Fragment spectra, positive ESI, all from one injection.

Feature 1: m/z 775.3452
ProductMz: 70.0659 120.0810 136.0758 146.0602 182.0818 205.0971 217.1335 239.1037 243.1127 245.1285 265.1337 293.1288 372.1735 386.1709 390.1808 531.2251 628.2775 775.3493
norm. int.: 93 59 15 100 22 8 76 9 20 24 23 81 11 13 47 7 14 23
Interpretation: Ion C43H47N6O8+, likely [M+H]+ of C43H46N6O8; structure open. Observed at 5.2 min.

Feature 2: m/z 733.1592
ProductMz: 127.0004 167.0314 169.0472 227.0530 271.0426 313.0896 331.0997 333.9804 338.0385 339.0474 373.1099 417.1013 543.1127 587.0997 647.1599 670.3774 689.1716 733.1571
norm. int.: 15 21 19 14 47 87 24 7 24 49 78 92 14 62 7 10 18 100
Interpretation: Ion C31H34NaO19+, likely [M+Na]+ of C31H34O19; structure open. Class: Flavonoids. Observed at 5.3 min.
Possible structures for C31H34O19 [M+Na]+ (probability): COc1cc(-c2oc3cc(O)cc(O)c3c(=O)c2OC2OC(COC(=O)CC(=O)O)C(O)C(O)C2OC2OC(C)C(O)C(O)C2O)ccc1O (in silico): 0.12; something else: 0.88

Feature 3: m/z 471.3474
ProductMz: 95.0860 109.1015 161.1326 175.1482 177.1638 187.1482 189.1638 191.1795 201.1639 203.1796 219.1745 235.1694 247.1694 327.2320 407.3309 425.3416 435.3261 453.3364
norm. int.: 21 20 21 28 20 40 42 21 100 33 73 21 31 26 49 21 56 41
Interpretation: The ion is C30H47O4+. Class: Prenol lipids. Observed at 5.5 min.

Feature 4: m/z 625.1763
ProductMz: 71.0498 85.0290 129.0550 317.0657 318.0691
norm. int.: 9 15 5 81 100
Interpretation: Putatively isorhamnetin-3-O-rutinoside (C28H32O16, [M+H]+): COc1cc(-c2oc3cc(O)cc(O)c3c(=O)c2OC2OC(COC3OC(C)C(O)C(O)C3O)C(O)C(O)C2O)ccc1O Regioisomers cannot be ruled out by MS2. Observed at 5.1 min.

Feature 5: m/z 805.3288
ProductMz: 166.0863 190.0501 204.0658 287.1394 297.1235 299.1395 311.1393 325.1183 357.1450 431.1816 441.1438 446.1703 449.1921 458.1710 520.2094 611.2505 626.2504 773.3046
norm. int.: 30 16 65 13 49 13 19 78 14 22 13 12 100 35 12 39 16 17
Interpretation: Ion C41H49N4O13+, likely [M+H]+ of C41H48N4O13; structure open. Class: Tetrapyrroles and derivatives. Observed at 5.4 min.
Possible structures for C41H48N4O13 [M+H]+ (probability): Ep-PxB-5, C=CC1=C(C)C(=Cc2[nH]c(C3c4[nH]c(Cc5[nH]c(C=O)c(C)c5CCOC5OC(CO)C(O)C(O)C5O)c(C)c4C(=O)C3C(=O)OC)c(CCC(=O)O)c2C)NC1=O: 0.26; something else: 0.74

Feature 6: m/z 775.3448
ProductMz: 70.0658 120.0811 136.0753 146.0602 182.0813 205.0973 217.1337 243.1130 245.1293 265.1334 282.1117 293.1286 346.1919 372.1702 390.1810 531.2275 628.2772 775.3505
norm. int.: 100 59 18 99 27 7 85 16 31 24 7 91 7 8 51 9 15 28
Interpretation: Ion C43H47N6O8+, likely [M+H]+ of C43H46N6O8; structure open. Observed at 5.2 min.

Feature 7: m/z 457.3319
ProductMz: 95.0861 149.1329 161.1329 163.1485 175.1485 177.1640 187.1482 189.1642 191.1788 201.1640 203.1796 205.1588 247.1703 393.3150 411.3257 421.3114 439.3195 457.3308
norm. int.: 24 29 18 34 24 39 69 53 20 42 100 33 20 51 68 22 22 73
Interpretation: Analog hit: Maslinic acid | CC1(C)CCC2(C(=O)O)CCC3(C)C(=CCC4C5(C)CC(O)C(O)C(C)(C)C5CCC43C)C2C1 | [M+H]+ | delta -16.0313 | -CH4. So [M+H]+ of C29H44O4. The formula is firmer than the structure. Observed at 5.3 min.

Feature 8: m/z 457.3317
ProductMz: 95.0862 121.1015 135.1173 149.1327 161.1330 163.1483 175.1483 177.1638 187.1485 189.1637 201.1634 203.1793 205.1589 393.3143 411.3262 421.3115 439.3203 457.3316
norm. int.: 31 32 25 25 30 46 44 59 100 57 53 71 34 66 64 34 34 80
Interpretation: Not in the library, but it fragments like Maslinic acid (CC1(C)CCC2(C(=O)O)CCC3(C)C(=CCC4C5(C)CC(O)C(O)C(C)(C)C5CCC43C)C2C1) offset by -16.0313 = -CH4. That gives C29H44O4 ([M+H]+). The formula is firmer than the structure. Observed at 5.4 min.

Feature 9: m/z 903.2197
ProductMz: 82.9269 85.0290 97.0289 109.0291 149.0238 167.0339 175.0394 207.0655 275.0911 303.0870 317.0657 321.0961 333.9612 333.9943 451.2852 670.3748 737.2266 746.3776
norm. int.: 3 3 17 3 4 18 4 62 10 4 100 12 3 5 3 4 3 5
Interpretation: Not annotated. Observed at 5.5 min.

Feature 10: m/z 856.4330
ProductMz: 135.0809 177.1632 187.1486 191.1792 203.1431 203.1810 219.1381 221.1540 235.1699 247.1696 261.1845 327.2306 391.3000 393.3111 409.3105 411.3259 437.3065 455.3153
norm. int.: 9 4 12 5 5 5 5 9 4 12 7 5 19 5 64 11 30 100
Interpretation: Ion C42H66NO17+, likely [M+NH4]+ of C42H62O17; structure open. Observed at 5.6 min.

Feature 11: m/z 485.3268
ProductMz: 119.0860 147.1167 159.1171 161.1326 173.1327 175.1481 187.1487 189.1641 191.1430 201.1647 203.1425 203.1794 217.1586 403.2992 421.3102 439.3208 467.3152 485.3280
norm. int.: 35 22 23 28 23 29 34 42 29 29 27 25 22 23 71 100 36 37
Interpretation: Ion C30H45O5+, likely [M+H]+ of C30H44O5; structure open. Observed at 5.5 min.
Possible structures for C30H44O5 [M+H]+ (probability): C=C(C)C1CCC2(C(=O)O)CCC3(C(=O)O)C(CCC4C5(C)CCC(=O)C(C)(C)C5CCC43C)C12: 0.20; CC1CCC2(C(=O)O)CCC3(C)C(=CCC4C5(C)CCC(O)C(C)(C(=O)O)C5=CCC43C)C2C1C: 0.04; something else: 0.76

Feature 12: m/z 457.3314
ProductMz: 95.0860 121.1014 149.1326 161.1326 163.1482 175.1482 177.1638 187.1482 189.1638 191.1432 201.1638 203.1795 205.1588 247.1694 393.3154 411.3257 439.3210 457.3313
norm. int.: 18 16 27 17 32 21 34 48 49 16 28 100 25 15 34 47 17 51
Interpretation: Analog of Maslinic acid (CC1(C)CCC2(C(=O)O)CCC3(C)C(=CCC4C5(C)CC(O)C(O)C(C)(C)C5CCC43C)C2C1); mass difference -16.0313, -CH4. Formula C29H44O4, [M+H]+. The formula is firmer than the structure. Observed at 5.6 min.

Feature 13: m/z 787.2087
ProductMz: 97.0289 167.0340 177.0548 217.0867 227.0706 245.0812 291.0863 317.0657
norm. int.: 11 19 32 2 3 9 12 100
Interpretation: The ion is C37H39O19+. Observed at 5.5 min.

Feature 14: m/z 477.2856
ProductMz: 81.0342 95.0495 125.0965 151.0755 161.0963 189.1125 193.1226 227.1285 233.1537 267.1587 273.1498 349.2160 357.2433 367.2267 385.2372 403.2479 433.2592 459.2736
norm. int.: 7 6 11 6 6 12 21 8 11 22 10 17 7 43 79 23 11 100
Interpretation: Not annotated. Observed at 5.4 min.

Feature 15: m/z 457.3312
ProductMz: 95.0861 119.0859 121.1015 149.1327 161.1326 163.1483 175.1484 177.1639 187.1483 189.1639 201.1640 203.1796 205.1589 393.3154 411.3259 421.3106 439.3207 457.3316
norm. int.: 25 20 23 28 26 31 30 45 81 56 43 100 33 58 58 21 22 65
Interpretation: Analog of Maslinic acid (CC1(C)CCC2(C(=O)O)CCC3(C)C(=CCC4C5(C)CC(O)C(O)C(C)(C)C5CCC43C)C2C1); mass difference -16.0313, -CH4. Likely C29H44O4, observed as [M+H]+. The scaffold is a hypothesis. Observed at 5.4 min.

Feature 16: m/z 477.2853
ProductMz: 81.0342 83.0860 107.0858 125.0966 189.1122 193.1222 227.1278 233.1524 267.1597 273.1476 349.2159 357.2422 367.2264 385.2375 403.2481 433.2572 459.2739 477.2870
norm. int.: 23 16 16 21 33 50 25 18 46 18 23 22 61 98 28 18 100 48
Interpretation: The ion is C27H41O7+. Observed at 5.5 min.

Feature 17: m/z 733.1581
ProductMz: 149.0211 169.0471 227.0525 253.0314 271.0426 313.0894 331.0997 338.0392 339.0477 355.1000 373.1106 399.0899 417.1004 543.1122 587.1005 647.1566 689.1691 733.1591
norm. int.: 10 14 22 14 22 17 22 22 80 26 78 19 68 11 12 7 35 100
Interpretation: Ion C31H34NaO19+, likely [M+Na]+ of C31H34O19; structure open. Class: Flavonoids. Observed at 5.1 min.
Possible structures for C31H34O19 [M+Na]+ (probability): COc1cc(-c2oc3cc(O)cc(O)c3c(=O)c2OC2OC(COC(=O)CC(=O)O)C(O)C(O)C2OC2OC(C)C(O)C(O)C2O)ccc1O (in silico): 0.12; something else: 0.88

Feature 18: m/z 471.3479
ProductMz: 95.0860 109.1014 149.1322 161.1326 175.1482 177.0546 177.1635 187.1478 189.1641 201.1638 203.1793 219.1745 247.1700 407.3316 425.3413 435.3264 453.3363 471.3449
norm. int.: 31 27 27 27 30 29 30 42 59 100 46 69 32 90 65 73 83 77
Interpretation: The ion is C30H47O4+. Class: Prenol lipids. Observed at 5.5 min.

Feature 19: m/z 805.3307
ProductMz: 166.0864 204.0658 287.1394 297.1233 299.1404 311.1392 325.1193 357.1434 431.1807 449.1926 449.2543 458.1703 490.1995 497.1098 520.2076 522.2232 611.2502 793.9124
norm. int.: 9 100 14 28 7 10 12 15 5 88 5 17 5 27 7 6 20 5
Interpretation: Ion C41H49N4O13+, likely [M+H]+ of C41H48N4O13; structure open. Class: Tetrapyrroles and derivatives. Observed at 5.3 min.
Possible structures for C41H48N4O13 [M+H]+ (probability): Ep-PxB-5, C=CC1=C(C)C(=Cc2[nH]c(C3c4[nH]c(Cc5[nH]c(C=O)c(C)c5CCOC5OC(CO)C(O)C(O)C5O)c(C)c4C(=O)C3C(=O)OC)c(CCC(=O)O)c2C)NC1=O: 0.26; something else: 0.74

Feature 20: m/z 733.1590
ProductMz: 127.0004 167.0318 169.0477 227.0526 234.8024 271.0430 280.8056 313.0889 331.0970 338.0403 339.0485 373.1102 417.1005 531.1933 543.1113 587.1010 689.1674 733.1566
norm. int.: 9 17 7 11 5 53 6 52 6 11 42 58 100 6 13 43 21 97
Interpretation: Ion C31H34NaO19+, likely [M+Na]+ of C31H34O19; structure open. Class: Flavonoids. Observed at 5.3 min.
Possible structures for C31H34O19 [M+Na]+ (probability): COc1cc(-c2oc3cc(O)cc(O)c3c(=O)c2OC2OC(COC(=O)CC(=O)O)C(O)C(O)C2OC2OC(C)C(O)C(O)C2O)ccc1O (in silico): 0.12; something else: 0.88

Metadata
Source: Celosia argentea
MS platform: Orbitrap Fusion
Sample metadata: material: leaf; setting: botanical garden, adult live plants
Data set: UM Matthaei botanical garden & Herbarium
Keywords: Plant peptides
